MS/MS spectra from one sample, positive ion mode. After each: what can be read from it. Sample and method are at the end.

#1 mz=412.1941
377.157 100 C20H25O7+ (loss of H2O + NH3)
395.170 69
317.137 45 C18H21O5+ (loss of C2H9NO3)
359.147 41 C20H23O6+ (loss of 2 H2O + NH3)
331.152 41 C19H23O5+ (loss of CH7NO3)
349.163 38 C19H25O6+ (loss of CH5NO2)
363.142 38 C19H23O7+ (loss of CH7NO)
345.132 32 C19H21O6+ (loss of CH9NO2)
299.126 30 C18H19O4+
72.090 29
335.147 27 C18H23O6+ (loss of C2H7NO2)
258.184 24 C17H24NO+
412.196 23 precursor
380.128 23
270.184 21 C18H24NO+
271.132 21 C17H19O3+
349.126 20 C18H21O7+ (loss of C2H9NO)
303.121 19 C17H19O5+
229.122 19 C15H17O2+
289.142 19 C17H21O4+
335.110 19 C17H19O7+ (loss of C3H11NO)
395.128 18
313.142 18 C19H21O4+ (loss of CH9NO4)
327.121 18 C19H19O5+ (loss of CH11NO3)
303.158 18 C18H23O4+
285.111 17 C17H17O4+
257.117 17
377.120 17
363.104 16
377.196 15
331.115 15 C18H19O6+ (loss of C2H11NO2)
243.137 14 C16H19O2+
359.184 13
243.100 13
380.178 13
231.101 13
Interpretation: Composition C20H30NO8+; not identified further. Confidence 1.00. RT = 338 s

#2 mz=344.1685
309.132 100 C16H21O6+ (loss of H2O + NH3)
242.137 86 C12H20NO4+
295.115 86 C15H19O6+ (loss of CH7NO)
327.141 82 C16H23O7+ (loss of NH3)
284.148 80 C14H22NO5+ (loss of C2H4O2)
281.137 70 C15H21O5+ (loss of CH5NO2)
277.106 66 C15H17O5+ (loss of CH9NO2)
249.111 63 C14H17O4+ (loss of C2H9NO3)
267.121 61 C14H19O5+ (loss of C2H7NO2)
210.111 50 C11H16NO3+
231.100 41 C14H15O3+
189.090 36 C12H13O2+
217.085 35 C13H13O3+
235.095 35 C13H15O4+
207.101 34 C12H15O3+
221.116 34 C13H17O3+
263.126 32 C15H19O4+ (loss of CH7NO3)
312.143 31 C15H22NO6+ (loss of CH4O)
291.126 30
203.106 29 C13H15O2+
291.158 28
309.168 26
109.064 26 C7H9O+
99.044 24 C5H7O2+
123.080 21 C8H11O+
179.106 19 C11H15O2+
151.075 19 C9H11O2+
175.075 19 C11H11O2+
193.085 19 C11H13O3+
107.085 18 C8H11+
245.080 18 C14H13O4+ (loss of C2H13NO3)
133.100 17 C10H13+
259.095 17 C15H15O4+ (loss of CH11NO3)
147.080 17 C10H11O+
205.121 16 C13H17O2+
119.085 16 C9H11+
Interpretation: Composition C16H26NO7+; not identified further. Confidence 1.00. RT = 339 s

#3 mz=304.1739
251.126 100 C14H19O4+ (loss of 2 H2O + NH3)
237.111 47 C13H17O4+ (loss of CH9NO2)
204.174 45
209.116 40 C12H17O3+ (loss of C2H9NO3)
219.101 37 C13H15O3+ (loss of CH11NO3)
195.101 29 C11H15O3+
177.090 29 C11H13O2+
191.106 29 C12H15O2+
269.137 28 C14H21O5+ (loss of H2O + NH3)
255.121 14 C13H19O5+ (loss of CH7NO)
127.075 13 C7H11O2+
227.089 12
167.070 11 C9H11O3+
227.126 11 C12H19O4+ (loss of C2H7NO2)
181.085 10
163.111 9 C11H15O+
95.049 9 C6H7O+
149.095 9 C10H13O+
99.044 9 C5H7O2+
286.145 8
111.044 8 C6H7O2+
244.096 8
255.085 7
173.095 7 C12H13O+
209.082 7
287.147 7 C14H23O6+ (loss of NH3)
125.059 7 C7H9O2+
201.091 6 C13H13O2+
135.080 6 C9H11O+
272.092 6
182.117 6 C10H16NO2+
113.059 6 C6H9O2+
163.074 6 C10H11O2+
109.064 6 C7H9O+
205.085 6 C12H13O3+ (loss of C2H13NO3)
131.085 5 C10H11+
Interpretation: Composition C14H26NO6+; not identified further. Confidence 1.00. RT = 339 s

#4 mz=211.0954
179.069 100 C10H11O3+ (loss of CH4O)
151.075 41 C9H11O2+ (loss of C2H4O2)
123.080 23 C8H11O+ (loss of C3H4O3)
109.064 15 C7H9O+
95.085 13 C7H11+
151.111 12
137.059 11 C8H9O2+ (loss of C3H6O2)
133.064 11 C9H9O+ (loss of C2H6O3)
107.085 11 C8H11+
137.095 11 C9H13O+ (loss of C2H2O3)
179.104 10
193.121 9
211.095 9 precursor
127.075 9 C7H11O2+ (loss of C4H4O2)
105.069 7 C8H9+
165.126 6
81.069 5 C6H9+
101.059 5 C5H9O2+
161.095 5
133.100 5 C10H13+ (loss of CH2O4)
147.116 4
119.085 4 C9H11+ (loss of C2H4O4)
165.090 4
129.054 4
175.111 3
79.054 3
93.069 3
155.069 3
95.049 3
109.100 2
55.018 2
193.085 2
91.054 2
Interpretation: Composition C11H15O4+; not identified further. Confidence 1.00. RT = 339 s

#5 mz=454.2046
419.169 100 C22H27O8+ (loss of H2O + NH3)
437.184 71
72.088 61
373.162 59 C21H25O6+ (loss of CH7NO3)
359.147 57 C20H23O6+ (loss of C2H9NO3)
401.156 51
341.137 47 C20H21O5+
391.175 44
405.158 43
387.142 38 C21H23O7+ (loss of CH9NO2)
299.126 30
359.109 30
313.142 29 C19H21O4+
345.131 28 C19H21O6+
253.121 28
405.113 26
355.153 24 C21H23O5+ (loss of CH9NO4)
422.183 23
377.157 22 C20H25O7+ (loss of C2H7NO2)
422.138 22
369.131 20 C21H21O6+ (loss of CH11NO3)
285.111 19
287.126 19 C17H19O4+
419.127 19
303.121 19 C17H19O5+
295.130 18 C19H19O3+
93.069 18 C7H9+
391.134 18
83.049 18 C5H7O+
331.116 18
255.136 18 C17H19O2+
281.116 18
327.121 18 C19H19O5+
327.157 17 C20H23O4+
95.048 17 C6H7O+
387.103 17
Interpretation: C22H32NO9+; most likely C22H28O9 as [M+NH4]+. No structure assigned. Confidence 1.00. RT = 339 s

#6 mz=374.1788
339.142 100 C17H23O7+ (loss of H2O + NH3)
279.121 80 C15H19O5+ (loss of C2H9NO3)
325.126 78 C16H21O7+ (loss of CH7NO)
307.116 77 C16H19O6+ (loss of CH9NO2)
357.151 54 C17H25O8+ (loss of NH3)
297.131 52 C15H21O6+ (loss of C2H7NO2)
261.111 51 C15H17O4+
311.147 46 C16H23O6+ (loss of CH5NO2)
293.137 45 C16H21O5+ (loss of CH7NO3)
321.131 42 C17H21O6+ (loss of 2 H2O + NH3)
247.096 41 C14H15O4+
219.101 40
233.116 33 C14H17O3+
149.059 32 C9H9O2+
293.101 30 C15H17O6+ (loss of C2H11NO2)
265.106 29 C14H17O5+
205.121 28 C13H17O2+
289.105 25 C16H17O5+ (loss of CH11NO3)
275.090 24 C15H15O5+ (loss of C2H13NO3)
109.064 24 C7H9O+
191.105 23 C12H15O2+
165.090 23 C10H13O2+
205.085 23 C12H13O3+
251.126 23 C14H19O4+
201.090 22 C13H13O2+
215.105 22 C14H15O2+
177.090 22 C11H13O2+
181.085 22 C10H13O3+
233.079 21
155.069 21 C8H11O3+
303.157 20
151.074 20 C9H11O2+
167.070 20 C9H11O3+
223.095 20 C12H15O4+
237.110 19 C13H17O4+
207.100 19 C12H15O3+
Interpretation: C17H28NO8+; most likely C17H24O8 as [M+NH4]+. No structure assigned. Confidence 0.97. RT = 340 s

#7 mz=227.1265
195.101 100 C11H15O3+ (loss of CH4O)
167.106 69 C10H15O2+ (loss of C2H4O2)
153.090 68 C9H13O2+ (loss of C3H6O2)
149.095 57 C10H13O+ (loss of C2H6O3)
121.100 49 C9H13+
131.085 41 C10H11+ (loss of C2H8O4)
107.085 38 C8H11+
125.095 33 C8H13O+
139.111 31
167.070 29 C9H11O3+ (loss of C3H8O)
213.111 27
177.090 27 C11H13O2+ (loss of CH6O2)
123.080 25 C8H11O+
91.054 19 C7H7+
135.080 19 C9H11O+ (loss of C3H8O3)
93.069 18 C7H9+
133.100 17 C10H13+ (loss of C2H6O4)
81.069 16 C6H9+
121.064 15 C8H9O+
209.116 13 C12H17O3+ (loss of H2O)
196.132 13
95.085 12 C7H11+
67.054 12 C5H7+
109.064 12 C7H9O+
79.054 12 C6H7+
109.101 10 C8H13+
139.075 10
181.121 10
181.085 9
125.059 9 C7H9O2+
139.038 9 C7H7O3+ (loss of C5H12O)
195.064 9
153.054 9 C8H9O3+ (loss of C4H10O)
163.111 9 C11H15O+ (loss of CH2O2 + H2O)
151.111 9 C10H15O+ (loss of C2H4O3)
107.049 9 C7H7O+
Interpretation: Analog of Methyl jasmonate (CCC=CCC1C(=O)CCC1CC(=O)OC); mass difference +1.9793, +O -CH2. 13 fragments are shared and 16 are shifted. Formula C12H18O4, [M+H]+. Treat the relationship as a lead only. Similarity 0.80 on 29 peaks. RT = 340 s

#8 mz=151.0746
123.080 100 C8H11O+ (loss of CO)
151.075 28 precursor
105.069 25 C8H9+ (loss of CH2O2)
128.019 23
95.085 21 C7H11+ (loss of C2O2)
79.054 14 C6H7+ (loss of C3H4O2)
100.024 9
133.064 9 C9H9O+ (loss of H2O)
67.054 8 C5H7+ (loss of C4H4O2)
81.069 7 C6H9+ (loss of C3H2O2)
107.049 6 C7H7O+ (loss of C2H4O)
110.008 5
82.013 5
95.049 4 C6H7O+ (loss of C3H4O)
146.029 4
93.069 4 C7H9+ (loss of C2H2O2)
55.018 4 C3H3O+ (loss of C6H8O)
109.064 4
107.085 3
86.992 3
91.054 3
68.982 3
105.003 2
118.034 2
109.101 2
133.101 2
Interpretation: Composition C9H11O2+; not identified further. Confidence 1.00. Co-elutes with scan 4, which gives this ion as a fragment: possibly formed in the source. RT = 341 s

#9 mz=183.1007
123.080 100 C8H11O+ (loss of C2H4O2)
151.075 72 C9H11O2+ (loss of CH4O)
113.963 50
95.085 26 C7H11+ (loss of C3H4O3)
105.069 18 C8H9+ (loss of C2H6O3)
159.968 16
131.974 15
141.958 13
133.064 12 C9H9O+ (loss of CH6O2)
183.100 12 precursor
151.038 12
81.069 11 C6H9+
109.064 10 C7H9O+ (loss of C3H6O2)
72.937 10
97.968 7
79.054 6 C6H7+
137.095 6 C9H13O+ (loss of CH2O2)
119.085 5 C9H11+ (loss of CH2O2 + H2O)
165.090 5 C10H13O2+ (loss of H2O)
67.054 4 C5H7+
141.090 4 C8H13O2+ (loss of C2H2O)
111.043 4 C6H7O2+ (loss of C4H8O)
123.116 4
147.116 4
95.049 4
123.044 4
165.127 4
90.947 3
109.101 3
155.105 3
93.069 3
107.085 3
91.054 3
56.942 3
107.049 3
169.085 3
Interpretation: Composition C10H15O3+; not identified further. Confidence 0.98. RT = 341 s

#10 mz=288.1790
114.091 100 C6H12NO+
256.153 45 C13H22NO4+ (loss of CH4O)
224.127 44 C12H18NO3+ (loss of C2H8O2)
96.080 27 C6H10N+
206.117 24 C12H16NO2+ (loss of C2H10O3)
129.090 21 C7H13O2+
228.158 18 C12H22NO3+ (loss of C2H4O2)
146.117 14 C7H16NO2+
111.043 14 C6H7O2+
288.177 13 precursor
69.070 9 C5H9+
178.122 7 C11H16NO+
143.069 6 C7H11O3+
115.075 6 C6H11O2+
97.064 5 C6H9O+
239.090 4
193.085 4
180.137 4
221.079 3
211.095 3
271.117 3
253.142 3
253.105 2
83.049 2
207.063 2
161.059 2
Interpretation: C14H26NO5+; most likely C14H25NO5 as [M+H]+. No structure assigned. Class: Fatty Acyls. Confidence 0.99. RT = 341 s.
Structure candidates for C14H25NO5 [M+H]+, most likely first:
- 0.10 COC(=O)CCCCCNC(=O)CCCCCC(=O)O (in silico)
- 0.05 COC(=O)CCCCCNC(=O)CCCCC(=O)OC (in silico)
- 0.85 none of these

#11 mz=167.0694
139.075 100 C8H11O2+ (loss of CO)
111.080 50 C7H11O+ (loss of C2O2)
84.959 39
55.018 24 C3H3O+
167.069 23 precursor
83.085 19 C6H11+ (loss of C3O3)
93.069 17 C7H9+ (loss of C2H2O3)
121.064 9 C8H9O+ (loss of CH2O2)
111.043 7 C6H7O2+ (loss of C3H4O)
107.085 5
55.054 4
102.970 3
149.059 3
95.085 3
125.985 3
79.054 3
140.078 2
Interpretation: Composition C9H11O3+; not identified further. Confidence 1.00. Co-elutes with scan 7, which gives this ion as a fragment: possibly formed in the source. RT = 342 s

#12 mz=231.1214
139.075 100 C8H11O2+ (loss of C3H8O3)
167.069 80 C9H11O3+ (loss of C2H8O2)
93.069 16 C7H9+
111.080 12 C7H11O+
121.064 10 C8H9O+
199.095 7 C10H15O4+ (loss of CH4O)
171.101 6 C9H15O3+ (loss of C2H4O2)
153.090 4 C9H13O2+ (loss of C2H6O3)
185.080 2
55.018 2
Interpretation: C11H19O5+; most likely C11H18O5 as [M+H]+. No structure assigned. Confidence 0.99. RT = 342 s.
Structure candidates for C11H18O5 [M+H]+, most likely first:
- 0.18 dimethyl 4-oxononanedioate, COC(=O)CCCCC(=O)CCC(=O)OC
- 0.82 none of these

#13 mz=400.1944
365.158 100 C19H25O7+ (loss of H2O + NH3)
351.142 55 C18H23O7+ (loss of CH7NO)
305.136 54 C17H21O5+ (loss of C2H9NO3)
383.170 53
337.163 46 C18H25O6+ (loss of CH5NO2)
333.131 46 C18H21O6+ (loss of CH9NO2)
319.152 44 C18H23O5+ (loss of CH7NO3)
287.126 44 C17H19O4+
347.147 39 C19H23O6+ (loss of 2 H2O + NH3)
365.119 34
315.121 30 C18H19O5+ (loss of CH11NO3)
273.110 30 C16H17O4+
351.104 27
259.132 27 C16H19O3+
301.141 27 C18H21O4+ (loss of CH9NO4)
305.100 26 C16H17O6+ (loss of C3H13NO2)
323.147 26 C17H23O6+ (loss of C2H7NO2)
291.121 25 C16H19O5+
245.116 24
383.122 24
277.107 24
231.101 22
323.110 21 C16H19O7+ (loss of C3H11NO)
337.126 21 C17H21O7+ (loss of C2H9NO)
277.138 20
263.091 19
319.115 19 C17H19O6+ (loss of C2H11NO2)
214.158 18 C15H20N+
333.094 18
245.079 18
241.122 17 C16H17O2+
263.124 17
109.064 17 C7H9O+
368.127 17
227.106 17
259.093 17
Interpretation: C19H30NO8+; most likely C19H26O8 as [M+NH4]+. No structure assigned. Confidence 0.98. RT = 342 s

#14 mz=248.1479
167.069 100 C9H11O3+ (loss of C2H11NO2)
139.075 71 C8H11O2+
199.095 39 C10H15O4+ (loss of CH7NO)
93.069 7 C7H9+
171.101 7 C9H15O3+ (loss of C2H7NO2)
121.064 5 C8H9O+
111.080 5 C7H11O+
153.090 5 C9H13O2+ (loss of C2H9NO3)
185.080 3
Interpretation: C11H22NO5+; most likely C11H18O5 as [M+NH4]+. No structure assigned. Confidence 0.99. RT = 343 s

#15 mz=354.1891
88.039 100 C3H6NO2+
354.190 76 precursor
203.105 46 C13H15O2+
175.111 34 C12H15O+
337.164 26 C18H25O6+ (loss of NH3)
319.153 24 C18H23O5+ (loss of H2O + NH3)
235.131 16 C14H19O3+
294.169 15
322.128 15
95.085 14 C7H11+
207.137 13 C13H19O2+
337.126 13
273.147 11 C17H21O3+ (loss of CH7NO3)
202.121 11 C13H16NO+
291.158 10 C17H23O4+ (loss of CH5NO2)
294.134 10
262.107 9
262.143 9 C15H20NO3+ (loss of C3H8O3)
322.164 8
301.143 8
319.116 8
119.085 8 C9H11+
259.095 8 C15H15O4+ (loss of C3H13NO2)
179.106 7 C11H15O2+
230.116 7
155.106 7 C9H15O2+
336.144 7
259.131 6 C16H19O3+ (loss of C2H9NO3)
305.138 6
234.147 6 C14H20NO2+
277.142 6 C16H21O4+ (loss of C2H7NO2)
267.158 6 C15H23O4+ (loss of C3H5NO2)
291.122 6 C16H19O5+ (loss of C2H9NO)
133.101 6 C10H13+
205.121 6 C13H17O2+
304.119 5
Interpretation: Composition C18H28NO6+; not identified further. Confidence 1.00. RT = 343 s

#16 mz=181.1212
163.111 100 C11H15O+ (loss of H2O)
57.033 87 C3H5O+
121.100 61 C9H13+ (loss of C2H4O2)
181.121 49 precursor
107.085 42 C8H11+ (loss of C3H6O2)
135.116 36 C10H15+ (loss of CH2O2)
145.100 32 C11H13+ (loss of 2 H2O)
93.069 31 C7H9+ (loss of C4H8O2)
109.064 29 C7H9O+ (loss of C4H8O)
121.064 28 C8H9O+ (loss of C3H8O)
79.054 27 C6H7+
105.069 16 C8H9+ (loss of C3H8O2)
119.085 12 C9H11+ (loss of C2H6O2)
81.069 9 C6H9+
123.080 9 C8H11O+ (loss of C3H6O)
153.090 9 C9H13O2+ (loss of C2H4)
97.064 7 C6H9O+ (loss of C5H8O)
125.095 7 C8H13O+ (loss of C3H4O)
91.054 7 C7H7+ (loss of C4H10O2)
135.080 7 C9H11O+ (loss of C2H6O)
139.075 6 C8H11O2+ (loss of C3H6)
75.044 6 C3H7O2+
95.085 6 C7H11+ (loss of C4H6O2)
117.069 6 C9H9+ (loss of C2H8O2)
67.054 5 C5H7+
164.114 5
149.059 5
85.064 4 C5H9O+ (loss of C6H8O)
107.049 4 C7H7O+ (loss of C4H10O)
139.111 4
163.075 3
123.043 3
111.968 2
109.101 2
125.059 2
83.049 2
Interpretation: Composition C11H17O2+; not identified further. Possibly formed in the source. Confidence 1.00. RT = 343 s

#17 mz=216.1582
181.121 100 C11H17O2+ (loss of H2O + NH3)
163.111 65 C11H15O+ (loss of 2 H2O + NH3)
199.132 30 C11H19O3+ (loss of NH3)
57.033 21 C3H5O+
121.100 14 C9H13+ (loss of C2H9NO3)
135.116 14 C10H15+ (loss of CH7NO3)
107.085 10 C8H11+
145.100 10 C11H13+ (loss of H9NO3)
125.095 5 C8H13O+ (loss of C3H9NO2)
119.085 3
105.069 3
109.064 3
139.075 3
79.054 2
184.132 2
Interpretation: C11H22NO3+; most likely C11H18O3 as [M+NH4]+. No structure assigned. Confidence 0.95. RT = 343 s.
Structure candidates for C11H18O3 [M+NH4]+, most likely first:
- 0.30 5-(6-oxoheptyl)oxolan-2-one, CC(=O)CCCCCC1CCC(=O)O1
- 0.12 undecane-2,5,10-trione, CC(=O)CCCCC(=O)CCC(C)=O
- 0.04 CC(=O)CCCCC1OC(=O)CC1C (in silico)
- 0.54 none of these

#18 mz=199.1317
139.075 100 C8H11O2+ (loss of C3H8O)
167.069 42
111.080 19 C7H11O+ (loss of C4H8O2)
93.069 17 C7H9+
163.111 7 C11H15O+ (loss of 2 H2O)
121.064 7 C8H9O+ (loss of C3H10O2)
57.033 6 C3H5O+
55.018 4 C3H3O+
83.085 4 C6H11+
149.059 4
181.121 4
115.038 3
121.100 3
135.116 3
Interpretation: Composition C11H19O3+; not identified further. Confidence 1.00. May be an in-source fragment of scan 17. RT = 343 s

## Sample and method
Listed for the study as a whole: environmental samples, Synechococcus
Acquired on: Q Exactive Plus
Study design: Interlaboratory comparison of LC-MS analysis of marine dissolved organic matter and algal extracts. Samples include an algal extract (A), a marine sample (M), and mixtures of the algal extract spiked into M at different amounts, run in triplicate.
Preparation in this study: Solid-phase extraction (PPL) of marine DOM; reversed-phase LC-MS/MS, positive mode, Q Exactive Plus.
Sample metadata: method: positive mode MS2, Q Exactive Plus; material: marine dissolved organic matter
Project: DOM Inter-Laboratory-LCMS-2021-Lab030
